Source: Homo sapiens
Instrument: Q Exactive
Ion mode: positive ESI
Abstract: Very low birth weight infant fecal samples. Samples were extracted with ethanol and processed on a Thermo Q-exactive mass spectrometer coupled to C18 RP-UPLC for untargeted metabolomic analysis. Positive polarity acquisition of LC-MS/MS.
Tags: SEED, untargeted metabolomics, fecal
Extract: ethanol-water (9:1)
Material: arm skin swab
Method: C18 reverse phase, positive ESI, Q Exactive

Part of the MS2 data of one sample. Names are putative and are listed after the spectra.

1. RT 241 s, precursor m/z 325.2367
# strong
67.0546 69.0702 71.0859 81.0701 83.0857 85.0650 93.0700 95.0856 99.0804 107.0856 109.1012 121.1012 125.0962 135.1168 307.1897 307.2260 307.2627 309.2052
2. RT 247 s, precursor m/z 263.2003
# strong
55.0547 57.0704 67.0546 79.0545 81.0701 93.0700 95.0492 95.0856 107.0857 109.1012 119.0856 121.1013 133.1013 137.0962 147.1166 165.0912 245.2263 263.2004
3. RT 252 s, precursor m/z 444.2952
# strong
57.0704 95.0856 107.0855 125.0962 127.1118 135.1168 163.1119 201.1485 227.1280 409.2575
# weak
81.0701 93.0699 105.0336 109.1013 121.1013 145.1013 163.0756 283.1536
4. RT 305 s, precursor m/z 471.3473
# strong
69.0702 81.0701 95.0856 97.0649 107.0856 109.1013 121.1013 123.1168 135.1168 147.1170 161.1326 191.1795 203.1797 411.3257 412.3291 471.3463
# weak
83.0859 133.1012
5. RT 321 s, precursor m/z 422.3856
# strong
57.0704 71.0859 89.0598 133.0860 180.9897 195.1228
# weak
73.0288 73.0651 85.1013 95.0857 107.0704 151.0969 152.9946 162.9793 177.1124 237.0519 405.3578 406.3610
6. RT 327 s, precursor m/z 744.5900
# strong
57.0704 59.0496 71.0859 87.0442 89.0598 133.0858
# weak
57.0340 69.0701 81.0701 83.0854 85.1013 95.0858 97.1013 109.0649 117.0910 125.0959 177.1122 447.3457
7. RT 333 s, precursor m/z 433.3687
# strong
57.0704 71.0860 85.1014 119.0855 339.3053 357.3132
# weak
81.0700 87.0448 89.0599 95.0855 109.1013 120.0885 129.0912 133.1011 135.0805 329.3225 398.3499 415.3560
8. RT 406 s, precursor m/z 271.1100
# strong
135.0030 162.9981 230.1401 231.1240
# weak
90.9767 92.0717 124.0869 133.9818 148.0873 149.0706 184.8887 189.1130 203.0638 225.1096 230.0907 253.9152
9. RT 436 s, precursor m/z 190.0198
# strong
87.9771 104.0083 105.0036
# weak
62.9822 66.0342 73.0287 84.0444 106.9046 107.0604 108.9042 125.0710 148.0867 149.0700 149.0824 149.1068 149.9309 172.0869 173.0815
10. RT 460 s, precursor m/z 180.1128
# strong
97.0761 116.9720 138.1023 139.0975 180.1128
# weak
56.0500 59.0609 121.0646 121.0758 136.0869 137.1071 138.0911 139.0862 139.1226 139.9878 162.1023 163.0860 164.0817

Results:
1 (325.2367): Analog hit: FA 18:2;O | [M+H-H2O]+ | delta +46.0055 | +CH2O2. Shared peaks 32, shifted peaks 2. That gives C19H33O4+. The formula is firmer than the structure.
Assigned peaks: m/z 67.0546 C5H7+; m/z 69.0702 C5H9+; m/z 71.0859 C5H11+; m/z 81.0701 C6H9+; m/z 83.0857 C6H11+; m/z 85.0650 C5H9O+; m/z 93.0700 C7H9+; m/z 95.0856 C7H11+; m/z 99.0804 C6H11O+; m/z 107.0856 C8H11+; m/z 109.1012 C8H13+; m/z 135.1168 C10H15+; m/z 307.2260 C19H31O3+ (H2O lost)
2 (263.2003): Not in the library, but it fragments like b-Caryophyllene oxide (C=C1CCC2OC2(C)CCC2C1CC2(C)C) offset by +42.0106 = +C2H2O. (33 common, 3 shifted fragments) So [M+H]+ of C17H26O2. The scaffold is a hypothesis.
Assigned peaks: m/z 55.0547 C4H7+; m/z 57.0704 C4H9+; m/z 67.0546 C5H7+; m/z 79.0545 C6H7+; m/z 81.0701 C6H9+; m/z 93.0700 C7H9+; m/z 95.0492 C6H7O+; m/z 95.0856 C7H11+; m/z 107.0857 C8H11+; m/z 109.1012 C8H13+; m/z 119.0856 C9H11+; m/z 133.1013 C10H13+; m/z 137.0962 C9H13O+; m/z 147.1166 C11H15+; m/z 165.0912 C10H13O2+ (C7H14 lost); m/z 263.2004 precursor
3 (444.2952): Likely formula C23H38O7 ([M+NH4]+, ion C23H42NO7+).
Assigned peaks: m/z 57.0704 C4H9+; m/z 81.0701 C6H9+; m/z 93.0699 C7H9+; m/z 95.0856 C7H11+; m/z 105.0336 C7H5O+; m/z 107.0855 C8H11+; m/z 109.1013 C8H13+; m/z 127.1118 C8H15O+; m/z 135.1168 C10H15+; m/z 145.1013 C11H13+; m/z 163.0756 C10H11O2+; m/z 163.1119 C11H15O+; m/z 201.1485 C11H21O3+; m/z 227.1280 C12H19O4+; m/z 283.1536 C15H23O5+; m/z 409.2575 C23H37O6+ (H2O + NH3 lost)
4 (471.3473): Likely formula C30H46O4 ([M+H]+, ion C30H47O4+).
Assigned peaks: m/z 69.0702 C5H9+; m/z 81.0701 C6H9+; m/z 83.0859 C6H11+; m/z 95.0856 C7H11+; m/z 97.0649 C6H9O+; m/z 107.0856 C8H11+; m/z 109.1013 C8H13+; m/z 123.1168 C9H15+; m/z 133.1012 C10H13+; m/z 135.1168 C10H15+; m/z 147.1170 C11H15+; m/z 161.1326 C12H17+; m/z 191.1795 C14H23+; m/z 203.1797 C15H23+; m/z 411.3257 C28H43O2+ (C2H4O2 lost); m/z 471.3463 precursor
5 (422.3856): Likely formula C23H48O5 ([M+NH4]+, ion C23H52NO5+).
Structure candidates for C23H48O5 [M+NH4]+, most likely first: 2-[2-[2-(2-pentadecoxyethoxy)ethoxy]ethoxy]ethanol, CCCCCCCCCCCCCCCOCCOCCOCCOCCO 0.52; not listed 0.48
Assigned peaks: m/z 57.0704 C4H9+; m/z 71.0859 C5H11+; m/z 73.0288 C3H5O2+; m/z 73.0651 C4H9O+; m/z 85.1013 C6H13+; m/z 95.0857 C7H11+; m/z 107.0704 C4H11O3+; m/z 151.0969 C6H15O4+; m/z 195.1228 C8H19O5+; m/z 405.3578 C23H49O5+ (NH3 lost)
6 (744.5900): Likely formula C38H78O12 ([M+NH4]+, ion C38H82NO12+).
Structure candidates for C38H78O12 [M+NH4]+, most likely first: CCCCCCCCCCCCCCCCOCCOCCOCCOCCOCCOCCOCCOCCOCCOCCOCCO 0.44; not listed 0.56
Assigned peaks: m/z 57.0340 C3H5O+; m/z 57.0704 C4H9+; m/z 59.0496 C3H7O+; m/z 69.0701 C5H9+; m/z 71.0859 C5H11+; m/z 81.0701 C6H9+; m/z 83.0854 C6H11+; m/z 85.1013 C6H13+; m/z 87.0442 C4H7O2+; m/z 89.0598 C4H9O2+; m/z 95.0858 C7H11+; m/z 97.1013 C7H13+; m/z 109.0649 C7H9O+; m/z 117.0910 C6H13O2+; m/z 133.0858 C6H13O3+; m/z 177.1122 C8H17O4+
7 (433.3687): Best ion formula, uncertain: C28H49O3+.
Assigned peaks: m/z 57.0704 C4H9+; m/z 71.0860 C5H11+; m/z 81.0700 C6H9+; m/z 85.1014 C6H13+; m/z 87.0448 C4H7O2+; m/z 95.0855 C7H11+; m/z 109.1013 C8H13+; m/z 119.0855 C9H11+; m/z 129.0912 C7H13O2+; m/z 133.1011 C10H13+; m/z 135.0805 C9H11O+; m/z 329.3225 C24H41+; m/z 339.3053 C25H39+ (C3H10O3 lost); m/z 357.3132 C25H41O+ (C3H8O2 lost); m/z 415.3560 C28H47O2+ (H2O lost)
8 (271.1100): Unassigned.
9 (190.0198): Not annotated.
10 (180.1128): The ion is C9H14N3O+.
Assigned peaks: m/z 56.0500 C3H6N+; m/z 59.0609 C2H7N2+; m/z 97.0761 C5H9N2+ (C4H5NO lost); m/z 121.0646 C8H9O+ (CH5N3 lost); m/z 121.0758 C7H9N2+ (C2H5NO lost); m/z 136.0869 C7H10N3+ (C2H4O lost); m/z 137.1071 C8H13N2+ (HNCO lost); m/z 138.0911 C8H12NO+ (CH2N2 lost); m/z 138.1023 C7H12N3+ (C2H2O lost); m/z 139.0862 C7H11N2O+ (C2H3N lost); m/z 162.1023 C9H12N3+ (H2O lost); m/z 163.0860 C9H11N2O+ (NH3 lost); m/z 164.0817 C8H10N3O+ (CH4 lost); m/z 180.1128 precursor
